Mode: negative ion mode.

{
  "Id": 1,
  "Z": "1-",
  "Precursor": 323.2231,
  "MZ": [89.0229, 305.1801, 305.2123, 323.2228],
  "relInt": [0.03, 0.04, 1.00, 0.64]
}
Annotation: Ion formula C19H31O4-; adduct and structure open. tR 63 s. CE 21.5.

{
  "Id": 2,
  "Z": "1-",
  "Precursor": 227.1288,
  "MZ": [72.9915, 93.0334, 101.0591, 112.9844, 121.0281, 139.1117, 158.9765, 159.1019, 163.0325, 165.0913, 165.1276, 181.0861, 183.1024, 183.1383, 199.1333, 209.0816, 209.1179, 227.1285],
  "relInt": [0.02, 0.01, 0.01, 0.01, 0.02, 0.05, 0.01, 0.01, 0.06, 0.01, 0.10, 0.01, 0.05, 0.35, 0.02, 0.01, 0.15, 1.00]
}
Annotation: Ion C12H19O4-, likely [M-H]- of C12H20O4; structure open. tR 63 s. CE 21.5.

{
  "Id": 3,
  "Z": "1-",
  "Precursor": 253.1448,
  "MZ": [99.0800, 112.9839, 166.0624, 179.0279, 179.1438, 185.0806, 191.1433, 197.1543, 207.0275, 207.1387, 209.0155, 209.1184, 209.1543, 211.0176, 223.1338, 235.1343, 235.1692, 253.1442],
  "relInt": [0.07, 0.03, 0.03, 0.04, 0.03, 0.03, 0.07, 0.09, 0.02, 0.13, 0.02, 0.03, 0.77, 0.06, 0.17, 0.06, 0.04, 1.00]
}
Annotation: Ion formula C14H21O4-; adduct and structure open. tR 64 s. CE 21.5.

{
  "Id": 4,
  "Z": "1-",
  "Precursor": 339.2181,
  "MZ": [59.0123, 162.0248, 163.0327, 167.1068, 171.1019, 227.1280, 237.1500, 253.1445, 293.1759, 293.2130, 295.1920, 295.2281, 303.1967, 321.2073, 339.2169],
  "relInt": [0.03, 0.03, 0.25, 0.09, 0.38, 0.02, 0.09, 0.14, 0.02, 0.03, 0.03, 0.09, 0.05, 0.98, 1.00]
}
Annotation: Ion C19H31O5-, likely [M-H]- of C19H32O5; structure open. tR 67 s. CE 21.5.

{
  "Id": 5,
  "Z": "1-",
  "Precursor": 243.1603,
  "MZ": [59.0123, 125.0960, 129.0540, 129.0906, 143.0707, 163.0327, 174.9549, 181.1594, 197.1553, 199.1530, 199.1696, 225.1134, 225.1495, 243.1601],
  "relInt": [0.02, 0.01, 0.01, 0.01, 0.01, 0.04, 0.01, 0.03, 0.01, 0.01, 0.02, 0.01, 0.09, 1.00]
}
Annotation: Ion formula C13H23O4-; adduct and structure open. Likely class: Fatty Acyls. tR 68 s. CE 21.5.

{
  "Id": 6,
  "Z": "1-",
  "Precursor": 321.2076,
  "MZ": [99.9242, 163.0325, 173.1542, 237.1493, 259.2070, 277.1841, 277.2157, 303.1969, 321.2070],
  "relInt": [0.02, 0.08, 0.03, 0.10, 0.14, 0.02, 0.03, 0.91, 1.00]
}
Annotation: Ion C19H29O4-, likely [M-H]- of C19H30O4; structure open. tR 69 s. CE 21.5.

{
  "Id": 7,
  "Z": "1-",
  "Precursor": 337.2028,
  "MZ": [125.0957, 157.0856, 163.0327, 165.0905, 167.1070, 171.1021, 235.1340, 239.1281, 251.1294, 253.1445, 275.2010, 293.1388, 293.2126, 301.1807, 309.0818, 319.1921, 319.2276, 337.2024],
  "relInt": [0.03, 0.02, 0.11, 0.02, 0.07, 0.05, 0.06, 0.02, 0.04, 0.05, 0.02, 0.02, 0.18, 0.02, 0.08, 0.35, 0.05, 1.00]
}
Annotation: Ion C19H29O5-, likely [M-H]- of C19H30O5; structure open. tR 70 s. CE 21.5.

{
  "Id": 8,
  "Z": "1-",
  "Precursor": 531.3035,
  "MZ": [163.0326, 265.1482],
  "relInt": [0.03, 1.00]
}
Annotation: Ion formula C24H51O8S2-; adduct and structure open. Likely class: Organic sulfuric acids and derivatives. Another ion of the same compound would help confirm this. tR 72 s. CE 21.5.

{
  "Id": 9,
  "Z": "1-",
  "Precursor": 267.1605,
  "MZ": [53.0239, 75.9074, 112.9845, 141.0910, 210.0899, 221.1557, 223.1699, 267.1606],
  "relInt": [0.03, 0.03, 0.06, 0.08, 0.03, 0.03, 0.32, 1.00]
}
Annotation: Ion formula C15H23O4-; adduct and structure open. tR 103 s. CE 21.5.

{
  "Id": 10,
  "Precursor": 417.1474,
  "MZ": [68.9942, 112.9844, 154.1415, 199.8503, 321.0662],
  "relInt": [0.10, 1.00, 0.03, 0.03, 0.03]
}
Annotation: Unassigned. tR 116 s. CE 21.5.

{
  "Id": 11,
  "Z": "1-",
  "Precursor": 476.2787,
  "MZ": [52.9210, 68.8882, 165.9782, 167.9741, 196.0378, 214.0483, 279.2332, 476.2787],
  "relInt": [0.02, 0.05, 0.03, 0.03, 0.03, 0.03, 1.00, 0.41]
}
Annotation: LPE 18:2, C23H44NO7P, [M-H]-; lysophosphatidylethanolamine by its class-specific fragments. tR 141 s. CE 21.5.

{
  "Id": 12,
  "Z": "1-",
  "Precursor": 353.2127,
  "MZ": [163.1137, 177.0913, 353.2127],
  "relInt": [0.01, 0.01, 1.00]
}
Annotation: Ion C23H29O3-, likely [M-H]- of C23H30O3; structure open. Likely class: Benzene and substituted derivatives. tR 160 s. CE 21.5.
Structure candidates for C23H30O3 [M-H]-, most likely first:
- Cc1cc(Cc2cc(C)cc(C(C)(C)C=O)c2O)c(O)c(C(C)(C)C)c1 (in silico): 10%
- Cc1cc(C(C)(C)C)cc(Cc2cc(C(C)(C)C)cc(C=O)c2O)c1O: 9%
- Cc1cc(Cc2cc(C=O)cc(C(C)(C)C)c2O)c(O)c(C(C)(C)C)c1 (in silico): 4%
- bis(3-tert-butyl-2-hydroxy-5-methylphenyl)methanone, Cc1cc(C(=O)c2cc(C)cc(C(C)(C)C)c2O)c(O)c(C(C)(C)C)c1: 3%
- other: 74%

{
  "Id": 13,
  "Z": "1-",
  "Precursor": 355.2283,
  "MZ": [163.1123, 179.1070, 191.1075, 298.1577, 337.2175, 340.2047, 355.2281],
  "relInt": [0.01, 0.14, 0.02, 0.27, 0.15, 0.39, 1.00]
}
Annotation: Ion C23H31O3-, likely [M-H]- of C23H32O3; structure open. Likely class: Benzene and substituted derivatives. tR 205 s. CE 21.5.

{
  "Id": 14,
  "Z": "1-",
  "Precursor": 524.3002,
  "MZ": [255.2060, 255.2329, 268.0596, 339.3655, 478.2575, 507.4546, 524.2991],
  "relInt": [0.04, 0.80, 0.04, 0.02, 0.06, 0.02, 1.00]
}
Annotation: Ion formula C24H47NO9P-; adduct and structure open. Likely class: Glycerophospholipids. tR 211 s. CE 21.5.

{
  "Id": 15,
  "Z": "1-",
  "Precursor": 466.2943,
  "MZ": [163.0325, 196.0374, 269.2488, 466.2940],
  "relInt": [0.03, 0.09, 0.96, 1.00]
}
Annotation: Level 3: LPE 17:0 | C22H46NO7P | [M-H]-. tR 229 s. CE 21.5.

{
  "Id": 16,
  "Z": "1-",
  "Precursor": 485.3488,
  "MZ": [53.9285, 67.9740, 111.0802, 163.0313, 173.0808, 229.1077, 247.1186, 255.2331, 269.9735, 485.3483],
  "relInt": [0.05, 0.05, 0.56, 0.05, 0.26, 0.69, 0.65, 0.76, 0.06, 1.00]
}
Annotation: Ion formula C27H49O7-; adduct and structure open. Likely class: Glycerolipids. tR 390 s. CE 21.5.

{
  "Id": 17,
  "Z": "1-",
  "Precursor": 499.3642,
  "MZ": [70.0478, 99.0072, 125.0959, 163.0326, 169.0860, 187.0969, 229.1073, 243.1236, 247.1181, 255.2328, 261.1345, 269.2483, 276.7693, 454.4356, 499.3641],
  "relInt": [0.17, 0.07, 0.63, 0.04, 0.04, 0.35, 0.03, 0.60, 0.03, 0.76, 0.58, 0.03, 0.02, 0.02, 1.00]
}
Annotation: Ion formula C28H51O7-; adduct and structure open. Likely class: Glycerolipids. tR 428 s. CE 21.5.

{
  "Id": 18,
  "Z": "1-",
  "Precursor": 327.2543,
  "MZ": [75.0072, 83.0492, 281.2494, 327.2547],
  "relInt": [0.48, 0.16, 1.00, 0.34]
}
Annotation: Ion formula C19H35O4-; adduct and structure open. Likely class: Fatty Acyls. tR 428 s. CE 21.5.

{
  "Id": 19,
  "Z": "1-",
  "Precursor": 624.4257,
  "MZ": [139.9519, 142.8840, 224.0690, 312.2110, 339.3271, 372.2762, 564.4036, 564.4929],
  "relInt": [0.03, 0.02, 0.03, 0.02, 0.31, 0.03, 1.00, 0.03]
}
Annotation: Fragments are those of a lysophosphatidylcholine. Mass fits LPC 22:0, C30H62NO7P, as [M+HCOO]-. tR 549 s. CE 21.5.

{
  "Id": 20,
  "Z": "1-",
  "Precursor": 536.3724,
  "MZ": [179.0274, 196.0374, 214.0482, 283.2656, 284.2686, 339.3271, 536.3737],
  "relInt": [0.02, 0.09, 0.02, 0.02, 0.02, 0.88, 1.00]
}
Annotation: lysophosphatidylethanolamine; LPE 22:0; C27H56NO7P; [M-H]-. Branching and the place of the chain on the backbone are not determined. tR 567 s. CE 21.5.

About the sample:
Source: Solanum lycopersicum
MS platform: Thermo Q Exactive Plus Orbitrap
Sample metadata: extract: isopropanol/chloroform/methanol lipid extraction; treatment: control (no waterlogging); strain: Moneymaker; material: roots; method: C30 reversed phase, negative mode; chromatography: Reversed phase; Thermo Accucore C30 (150 x 2.1mm,2.6um)
Project: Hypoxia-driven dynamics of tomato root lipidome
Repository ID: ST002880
